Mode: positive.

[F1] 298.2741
55.0569 (rel. 49)
57.0723 (rel. 18)
67.0559 (rel. 54)
69.0715 (rel. 70)
79.0552 (rel. 21) <C6H7+>
81.0709 (rel. 93) <C6H9+>
83.0866 (rel. 65) <C6H11+>
91.0560 (rel. 24)
93.0705 (rel. 30) <C7H9+>
95.0862 (rel. 100) <C7H11+>
97.1013 (rel. 42) <C7H13+>
105.0705 (rel. 21) <C8H9+>
107.0861 (rel. 20) <C8H11+>
109.1015 (rel. 52) <C8H13+>
119.0859 (rel. 29) <C9H11+>
121.1014 (rel. 28) <C9H13+>
133.1015 (rel. 30) <C10H13+>
147.1180 (rel. 22) <C11H15+>
161.1322 (rel. 21) <C12H17+>
245.2251 (rel. 33) <C18H29+>
263.2372 (rel. 35) <C18H31O+>
281.2487 (rel. 21) <C18H33O2+>
-> Ion formula C18H36NO2+; adduct and structure open. (p = 1.00). Retention time: 443 s.

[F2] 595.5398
83.0864 (rel. 6) <C6H11+>
95.0866 (rel. 9) <C7H11+>
97.1032 (rel. 4)
121.1029 (rel. 5)
123.1173 (rel. 4) <C9H15+>
133.1015 (rel. 8) <C10H13+>
137.1372 (rel. 6)
147.1211 (rel. 6)
153.1225 (rel. 5)
161.1349 (rel. 7)
163.1466 (rel. 9) <C12H19+>
179.1760 (rel. 4)
181.1599 (rel. 5) <C12H21O+>
184.1706 (rel. 6) <C11H22NO+>
198.1837 (rel. 16) <C12H24NO+>
214.1824 (rel. 9)
245.2265 (rel. 29) <C18H29+>
263.2386 (rel. 37) <C18H31O+>
280.2620 (rel. 77) <C18H34NO+>
281.2452 (rel. 27) <C18H33O2+>
298.2712 (rel. 100) <C18H36NO2+>
320.2480 (rel. 9)
-> Ion formula C36H71N2O4+; adduct and structure open. (p = 0.99). Retention time: 443 s.

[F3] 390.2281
91.0556 (rel. 16) <C7H7+>
105.0712 (rel. 44) <C8H9+>
107.0494 (rel. 59) <C7H7O+>
111.0445 (rel. 5) <C6H7O2+>
117.0716 (rel. 6)
119.0842 (rel. 7) <C9H11+>
121.0645 (rel. 16) <C8H9O+>
131.0483 (rel. 10) <C9H7O+>
133.0647 (rel. 100) <C9H9O+>
135.0819 (rel. 9)
145.0645 (rel. 20) <C10H9O+>
147.0802 (rel. 38) <C10H11O+>
159.0781 (rel. 7)
163.0755 (rel. 41) <C10H11O2+>
173.0828 (rel. 22)
181.0869 (rel. 31) <C10H13O3+>
189.0931 (rel. 8)
211.0807 (rel. 6)
223.1406 (rel. 7)
249.1330 (rel. 9)
331.1615 (rel. 5)
373.1843 (rel. 24)
-> Ion formula C22H32NO5+; adduct and structure open. (p = 0.99). Retention time: 418 s.

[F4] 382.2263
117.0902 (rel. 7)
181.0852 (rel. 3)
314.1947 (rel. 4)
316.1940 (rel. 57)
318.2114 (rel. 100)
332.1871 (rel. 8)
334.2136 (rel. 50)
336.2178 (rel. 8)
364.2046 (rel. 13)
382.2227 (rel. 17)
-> Unknown. Retention time: 403 s.

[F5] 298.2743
55.0561 (rel. 34)
57.0714 (rel. 20) <C4H9+>
67.0548 (rel. 65) <C5H7+>
69.0712 (rel. 44) <C5H9+>
71.0863 (rel. 31) <C5H11+>
79.0541 (rel. 29) <C6H7+>
81.0701 (rel. 100) <C6H9+>
83.0853 (rel. 42) <C6H11+>
91.0547 (rel. 25) <C7H7+>
93.0705 (rel. 22) <C7H9+>
95.0855 (rel. 91) <C7H11+>
97.1008 (rel. 28) <C7H13+>
105.0697 (rel. 22) <C8H9+>
107.0840 (rel. 19) <C8H11+>
109.1009 (rel. 76) <C8H13+>
119.0841 (rel. 29) <C9H11+>
121.1011 (rel. 18) <C9H13+>
123.1158 (rel. 18) <C9H15+>
133.0998 (rel. 26) <C10H13+>
161.1311 (rel. 18) <C12H17+>
245.2263 (rel. 29) <C18H29+>
263.2325 (rel. 20)
-> Ion formula C18H36NO2+; adduct and structure open. (p = 1.00). Retention time: 452 s.

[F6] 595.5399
81.0695 (rel. 7) <C6H9+>
83.0872 (rel. 7)
95.0855 (rel. 10) <C7H11+>
97.1010 (rel. 7) <C7H13+>
109.1006 (rel. 8) <C8H13+>
133.1003 (rel. 7) <C10H13+>
151.1488 (rel. 5) <C11H19+>
155.1065 (rel. 6) <C9H15O2+>
156.1368 (rel. 9) <C9H18NO+>
161.1347 (rel. 5)
170.1547 (rel. 5) <C10H20NO+>
172.1319 (rel. 11) <C9H18NO2+>
175.1488 (rel. 6) <C13H19+>
181.1580 (rel. 5) <C12H21O+>
189.1582 (rel. 9) <C9H21N2O2+>
217.1940 (rel. 6) <C16H25+>
245.2262 (rel. 42) <C18H29+>
263.2365 (rel. 46) <C18H31O+>
280.2626 (rel. 100) <C18H34NO+>
281.2463 (rel. 32) <C18H33O2+>
297.3520 (rel. 6) <C21H45+>
298.2726 (rel. 96) <C18H36NO2+>
-> Ion formula C36H71N2O4+; adduct and structure open. (p = 0.99). Retention time: 452 s.

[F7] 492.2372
91.0544 (rel. 11) <C7H7+>
105.0700 (rel. 34) <C8H9+>
107.0493 (rel. 24) <C7H7O+>
116.9701 (rel. 13)
119.0469 (rel. 12)
121.0655 (rel. 19) <C8H9O+>
131.0491 (rel. 14) <C9H7O+>
133.0636 (rel. 29) <C9H9O+>
145.0660 (rel. 30) <C10H9O+>
147.0828 (rel. 11)
159.0791 (rel. 16) <C11H11O+>
163.0753 (rel. 67) <C10H11O2+>
171.0772 (rel. 17)
189.0896 (rel. 18) <C12H13O2+>
195.0359 (rel. 63)
207.0959 (rel. 8)
215.1088 (rel. 16)
221.0932 (rel. 16)
249.0935 (rel. 9)
295.1388 (rel. 30)
457.2036 (rel. 10) <C29H29O5+>
492.2340 (rel. 100) <C29H34NO6+ precursor>
-> Ion formula C29H34NO6+; adduct and structure open. (p = 0.99). Retention time: 441 s.

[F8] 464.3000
75.0453 (rel. 5) <C3H7O2+>
107.0502 (rel. 81) <C7H7O+>
171.1185 (rel. 6)
181.0875 (rel. 100) <C10H13O3+>
207.0295 (rel. 9) <C10H7O5+>
237.1536 (rel. 17)
405.2345 (rel. 19)
429.2685 (rel. 19)
-> Ion formula C26H42NO6+; adduct and structure open. (p = 0.99). Retention time: 406 s.

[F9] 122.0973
41.0410 (rel. 1)
42.0415 (rel. 2)
51.0268 (rel. 6)
53.0399 (rel. 6) <C4H5+>
55.0564 (rel. 1)
65.0405 (rel. 8)
77.0400 (rel. 25) <C6H5+>
78.0377 (rel. 5)
79.0551 (rel. 39) <C6H7+>
80.0493 (rel. 1)
81.0711 (rel. 6) <C6H9+>
91.0555 (rel. 1)
92.0491 (rel. 3) <C6H6N+>
93.0582 (rel. 4)
104.0502 (rel. 4)
106.0654 (rel. 33) <C7H8N+>
107.0724 (rel. 18)
120.0802 (rel. 12)
122.0960 (rel. 100) <C8H12N+ precursor>
-> Ion C8H12N+, likely [M+H]+ of C8H11N; structure open. (p = 0.99). Retention time: 418 s.
Candidates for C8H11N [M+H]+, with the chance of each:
- 2,4,6-Trimethylpyridine, Cc1cc(C)nc(C)c1: 15%
- 2,3,6-trimethylpyridine, Cc1ccc(C)c(C)n1: 6%
- 2,3,5-Trimethylpyridine, Cc1cnc(C)c(C)c1: 4%
- none of these: 75%

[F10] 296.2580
57.0725 (rel. 72)
67.0565 (rel. 64)
69.0723 (rel. 21)
79.0558 (rel. 20)
81.0713 (rel. 86) <C6H9+>
83.0871 (rel. 16)
93.0715 (rel. 38)
95.0867 (rel. 70) <C7H11+>
107.0867 (rel. 24) <C8H11+>
109.1014 (rel. 49) <C8H13+>
119.0856 (rel. 17) <C9H11+>
121.1019 (rel. 25) <C9H13+>
123.1169 (rel. 19) <C9H15+>
127.1119 (rel. 66) <C8H15O+>
135.1173 (rel. 38) <C10H15+>
153.1273 (rel. 14) <C10H17O+>
155.1433 (rel. 16) <C10H19O+>
169.1227 (rel. 100) <C10H17O2+>
233.2249 (rel. 26) <C17H29+>
261.2199 (rel. 31) <C18H29O+>
279.2330 (rel. 93) <C18H31O2+>
296.2573 (rel. 27) <C18H34NO2+ precursor>
-> Ion formula C18H34NO2+; adduct and structure open. (p = 0.99). Retention time: 436 s.

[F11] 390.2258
91.0543 (rel. 6) <C7H7+>
105.0698 (rel. 40) <C8H9+>
107.0497 (rel. 50) <C7H7O+>
107.0859 (rel. 5) <C8H11+>
109.0637 (rel. 10) <C7H9O+>
117.0695 (rel. 9) <C9H9+>
119.0865 (rel. 5) <C9H11+>
121.0654 (rel. 12) <C8H9O+>
131.0499 (rel. 6) <C9H7O+>
133.0651 (rel. 100) <C9H9O+>
145.0671 (rel. 16)
147.0803 (rel. 38) <C10H11O+>
155.0693 (rel. 7) <C8H11O3+>
159.0798 (rel. 10) <C11H11O+>
163.0745 (rel. 50) <C10H11O2+>
165.0946 (rel. 12)
171.0799 (rel. 8) <C12H11O+>
173.0804 (rel. 13) <C8H13O4+>
181.0853 (rel. 27) <C10H13O3+>
181.1046 (rel. 5)
207.1007 (rel. 7) <C12H15O3+>
373.1847 (rel. 23)
-> Ion formula C22H32NO5+; adduct and structure open. (p = 0.99). Retention time: 435 s.

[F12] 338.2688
43.0570 (rel. 13)
45.0360 (rel. 10)
57.0739 (rel. 15)
60.0830 (rel. 33)
79.0559 (rel. 10)
81.0704 (rel. 26) <C6H9+>
83.0906 (rel. 18)
89.0618 (rel. 16)
93.0700 (rel. 52) <C7H9+>
95.0498 (rel. 23) <C6H7O+>
95.0862 (rel. 15) <C7H11+>
105.0704 (rel. 12) <C8H9+>
117.0680 (rel. 17)
119.0847 (rel. 30) <C9H11+>
123.1150 (rel. 30)
131.0886 (rel. 22)
173.1354 (rel. 20)
177.1271 (rel. 16) <C12H17O+>
275.2378 (rel. 68) <C19H31O+>
303.2236 (rel. 20)
321.2642 (rel. 21)
338.2721 (rel. 100) <C20H36NO3+ precursor>
-> Ion formula C20H36NO3+; adduct and structure open. (p = 0.99). Retention time: 420 s.

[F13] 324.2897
55.0564 (rel. 9)
57.0725 (rel. 13)
67.0560 (rel. 46)
69.0721 (rel. 14)
79.0561 (rel. 15)
81.0707 (rel. 65) <C6H9+>
83.0874 (rel. 8)
91.0545 (rel. 8) <C7H7+>
93.0704 (rel. 17) <C7H9+>
95.0865 (rel. 64) <C7H11+>
97.1021 (rel. 9) <C7H13+>
107.0878 (rel. 10)
109.1014 (rel. 35) <C8H13+>
121.1013 (rel. 8) <C9H13+>
123.1168 (rel. 17) <C9H15+>
127.1120 (rel. 14) <C8H15O+>
135.1189 (rel. 9)
147.1182 (rel. 12) <C11H15+>
271.2397 (rel. 9) <C20H31+>
289.2522 (rel. 15) <C20H33O+>
307.2638 (rel. 100) <C20H35O2+>
324.2894 (rel. 25) <C20H38NO2+ precursor>
-> Ion formula C20H38NO2+; adduct and structure open. (p = 1.00). Retention time: 456 s.

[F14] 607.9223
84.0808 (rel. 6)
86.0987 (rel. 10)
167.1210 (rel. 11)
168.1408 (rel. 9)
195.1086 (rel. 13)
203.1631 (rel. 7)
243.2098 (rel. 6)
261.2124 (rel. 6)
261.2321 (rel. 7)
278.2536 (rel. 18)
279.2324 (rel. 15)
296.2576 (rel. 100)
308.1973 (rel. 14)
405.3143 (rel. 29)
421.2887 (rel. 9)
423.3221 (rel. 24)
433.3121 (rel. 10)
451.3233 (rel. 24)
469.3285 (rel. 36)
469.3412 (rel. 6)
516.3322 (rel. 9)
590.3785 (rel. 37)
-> Unassigned. Retention time: 432 s.

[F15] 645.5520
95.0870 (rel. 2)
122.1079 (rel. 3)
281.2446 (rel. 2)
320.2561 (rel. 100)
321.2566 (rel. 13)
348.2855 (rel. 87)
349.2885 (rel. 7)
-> No annotation. Retention time: 445 s.

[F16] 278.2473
55.0559 (rel. 16)
67.0551 (rel. 57) <C5H7+>
77.0395 (rel. 33) <C6H5+>
79.0557 (rel. 32) <C6H7+>
81.0700 (rel. 100) <C6H9+>
91.0537 (rel. 46) <C7H7+>
93.0702 (rel. 57) <C7H9+>
95.0851 (rel. 92) <C7H11+>
97.0684 (rel. 14)
105.0702 (rel. 16) <C8H9+>
107.0844 (rel. 19) <C8H11+>
109.1019 (rel. 34) <C8H13+>
121.1002 (rel. 34) <C9H13+>
135.1130 (rel. 33)
137.1334 (rel. 21) <C10H17+>
145.1012 (rel. 19) <C11H13+>
149.0240 (rel. 32)
149.1319 (rel. 17) <C11H17+>
159.1175 (rel. 16)
201.1582 (rel. 16)
243.2046 (rel. 16)
261.2186 (rel. 38)
-> Ion formula C18H32NO+; adduct and structure open. (p = 0.98). Retention time: 432 s.

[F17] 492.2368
91.0564 (rel. 19)
105.0700 (rel. 31) <C8H9+>
107.0497 (rel. 40) <C7H7O+>
115.0583 (rel. 10)
121.0683 (rel. 20)
133.0642 (rel. 18) <C9H9O+>
145.0655 (rel. 33) <C10H9O+>
145.1075 (rel. 9)
147.0809 (rel. 15) <C10H11O+>
159.0789 (rel. 14)
163.0757 (rel. 42) <C10H11O2+>
171.0793 (rel. 19) <C12H11O+>
189.0875 (rel. 14)
195.0344 (rel. 21)
207.0793 (rel. 9) <C15H11O+>
265.1187 (rel. 15)
277.1265 (rel. 16)
289.1271 (rel. 9)
295.1285 (rel. 9)
321.1545 (rel. 9)
457.2033 (rel. 12) <C29H29O5+>
492.2340 (rel. 100) <C29H34NO6+ precursor>
-> Ion formula C29H34NO6+; adduct and structure open. (p = 0.99). Retention time: 436 s.

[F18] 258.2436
41.0393 (rel. 3)
43.0574 (rel. 7)
44.0508 (rel. 11) <C2H6N+>
57.0718 (rel. 16)
71.0861 (rel. 3)
72.0455 (rel. 12) <C3H6NO+>
212.2392 (rel. 18) <C14H30N+>
230.2473 (rel. 100) <C14H32NO+>
240.2304 (rel. 34) <C15H30NO+>
258.2416 (rel. 29) <C15H32NO2+ precursor>
-> Ion C15H32NO2+, likely [M+H]+ of C15H31NO2; structure open. (p = 0.91). Retention time: 451 s.
Candidates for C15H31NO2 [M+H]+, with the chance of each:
- CCCCCCCCCCCCN(C=O)CCO (in silico): 20%
- none of these: 80%

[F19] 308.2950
55.0565 (rel. 42)
67.0552 (rel. 51) <C5H7+>
69.0701 (rel. 63) <C5H9+>
79.0552 (rel. 37) <C6H7+>
81.0695 (rel. 100) <C6H9+>
83.0852 (rel. 29) <C6H11+>
91.0531 (rel. 27) <C7H7+>
93.0700 (rel. 33) <C7H9+>
95.0846 (rel. 91) <C7H11+>
97.0637 (rel. 16) <C6H9O+>
97.1015 (rel. 23) <C7H13+>
105.0689 (rel. 23) <C8H9+>
107.0840 (rel. 25)
109.1005 (rel. 52) <C8H13+>
114.0891 (rel. 16)
119.0844 (rel. 31) <C9H11+>
121.0985 (rel. 23)
135.1166 (rel. 18) <C10H15+>
147.1157 (rel. 29) <C11H15+>
273.2568 (rel. 56) <C20H33+>
291.2653 (rel. 53)
308.2933 (rel. 33) <C20H38NO+ precursor>
-> Ion formula C20H38NO+; adduct and structure open. (p = 1.00). Retention time: 450 s.

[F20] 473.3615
105.0696 (rel. 18) <C8H9+>
109.1019 (rel. 21) <C8H13+>
123.1180 (rel. 20) <C9H15+>
135.1199 (rel. 16)
149.1321 (rel. 22) <C11H17+>
175.1537 (rel. 23)
177.1662 (rel. 38)
187.1500 (rel. 24)
189.1633 (rel. 61) <C14H21+>
201.1649 (rel. 27) <C15H21+>
203.1777 (rel. 87) <C15H23+>
205.1579 (rel. 64) <C14H21O+>
207.1764 (rel. 24)
399.3007 (rel. 19)
409.3251 (rel. 17)
409.3441 (rel. 100) <C29H45O+>
409.3651 (rel. 19)
437.3232 (rel. 47)
437.3428 (rel. 49) <C30H45O2+>
437.3665 (rel. 20)
455.3372 (rel. 40)
455.3688 (rel. 20)
-> [M+H]+ of C30H48O4. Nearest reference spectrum Maslinic acid, CC1(C)CCC2(C(=O)O)CCC3(C)C(=CCC4C5(C)CC(O)C(O)C(C)(C)C5CCC43C)C2C1; the fit is partial, so an isomer is as likely. Compound class: Lipids and lipid-like molecules > Prenol lipids. Retention time: 450 s.

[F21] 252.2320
41.0390 (rel. 20) <C3H5+>
55.0578 (rel. 44)
67.0557 (rel. 92) <C5H7+>
69.0705 (rel. 59) <C5H9+>
73.0288 (rel. 52)
79.0541 (rel. 36) <C6H7+>
81.0698 (rel. 100) <C6H9+>
83.0855 (rel. 40) <C6H11+>
89.0607 (rel. 29)
91.0553 (rel. 32) <C7H7+>
93.0708 (rel. 37) <C7H9+>
95.0853 (rel. 78) <C7H11+>
97.1000 (rel. 16) <C7H13+>
100.0739 (rel. 16)
105.0672 (rel. 39)
109.0994 (rel. 42)
119.0835 (rel. 15)
121.0985 (rel. 18)
123.1156 (rel. 24) <C9H15+>
133.0992 (rel. 53)
217.1921 (rel. 44)
235.2041 (rel. 33) <C16H27O+>
-> Ion formula C16H30NO+; adduct and structure open. (p = 1.00). Retention time: 457 s.

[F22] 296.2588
55.0557 (rel. 23) <C4H7+>
57.0735 (rel. 16)
67.0559 (rel. 56)
69.0706 (rel. 38) <C5H9+>
77.0390 (rel. 20) <C6H5+>
79.0552 (rel. 63) <C6H7+>
81.0713 (rel. 60) <C6H9+>
83.0858 (rel. 42) <C6H11+>
91.0552 (rel. 35) <C7H7+>
93.0697 (rel. 100) <C7H9+>
95.0859 (rel. 74) <C7H11+>
107.0853 (rel. 65) <C8H11+>
109.1024 (rel. 20) <C8H13+>
121.1006 (rel. 80) <C9H13+>
135.1160 (rel. 72) <C10H15+>
149.1294 (rel. 23)
167.1441 (rel. 23) <C11H19O+>
233.2262 (rel. 80) <C17H29+>
243.2117 (rel. 28) <C18H27+>
261.2202 (rel. 44) <C18H29O+>
279.2337 (rel. 20) <C18H31O2+>
296.2606 (rel. 39) <C18H34NO2+ precursor>
-> Ion formula C18H34NO2+; adduct and structure open. (p = 0.98). Retention time: 449 s.

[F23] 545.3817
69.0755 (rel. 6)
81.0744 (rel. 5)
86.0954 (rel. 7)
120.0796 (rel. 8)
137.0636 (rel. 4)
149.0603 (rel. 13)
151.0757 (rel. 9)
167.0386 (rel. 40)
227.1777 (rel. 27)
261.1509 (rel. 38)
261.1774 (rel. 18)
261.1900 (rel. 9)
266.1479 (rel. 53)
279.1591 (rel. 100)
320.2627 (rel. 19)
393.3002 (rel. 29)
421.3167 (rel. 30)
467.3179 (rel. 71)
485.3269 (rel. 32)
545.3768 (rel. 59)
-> No annotation. Retention time: 446 s.

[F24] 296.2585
55.0204 (rel. 20)
55.0566 (rel. 12)
67.0562 (rel. 59)
69.0719 (rel. 16)
71.0868 (rel. 10) <C5H11+>
79.0554 (rel. 18) <C6H7+>
81.0711 (rel. 84) <C6H9+>
83.0867 (rel. 15) <C6H11+>
93.0706 (rel. 25) <C7H9+>
95.0864 (rel. 100) <C7H11+>
99.0804 (rel. 14) <C6H11O+>
107.0865 (rel. 17) <C8H11+>
109.1019 (rel. 38) <C8H13+>
111.0807 (rel. 25) <C7H11O+>
121.1008 (rel. 20) <C9H13+>
123.1176 (rel. 19) <C9H15+>
135.1169 (rel. 17) <C10H15+>
147.1175 (rel. 12) <C11H15+>
251.2337 (rel. 13)
261.2198 (rel. 15) <C18H29O+>
279.2325 (rel. 95) <C18H31O2+>
296.2581 (rel. 27) <C18H34NO2+ precursor>
-> Ion formula C18H34NO2+; adduct and structure open. (p = 0.99). Retention time: 410 s.

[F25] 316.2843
57.0723 (rel. 21)
60.0465 (rel. 22)
67.0586 (rel. 29)
72.0857 (rel. 24)
77.0405 (rel. 25)
79.0537 (rel. 19) <C6H7+>
80.0490 (rel. 19)
83.0855 (rel. 48) <C6H11+>
85.0670 (rel. 26)
93.0720 (rel. 41)
95.0862 (rel. 100) <C7H11+>
97.0650 (rel. 28) <C6H9O+>
97.1036 (rel. 52)
109.0975 (rel. 22)
119.0840 (rel. 23) <C9H11+>
123.1158 (rel. 16) <C9H15+>
127.1104 (rel. 32) <C8H15O+>
137.1346 (rel. 25)
175.1522 (rel. 19)
235.2527 (rel. 33)
263.2368 (rel. 46) <C18H31O+>
280.2645 (rel. 59) <C18H34NO+>
-> Ion formula C18H38NO3+; adduct and structure open. (p = 0.96). Retention time: 402 s.

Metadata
Source given for the study: unidentified soil organisms
MS platform: TripleTOF 5600
Study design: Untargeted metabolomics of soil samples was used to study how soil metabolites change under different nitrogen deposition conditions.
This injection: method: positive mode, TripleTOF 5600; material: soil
Title: Nitrogen deposition soil samples
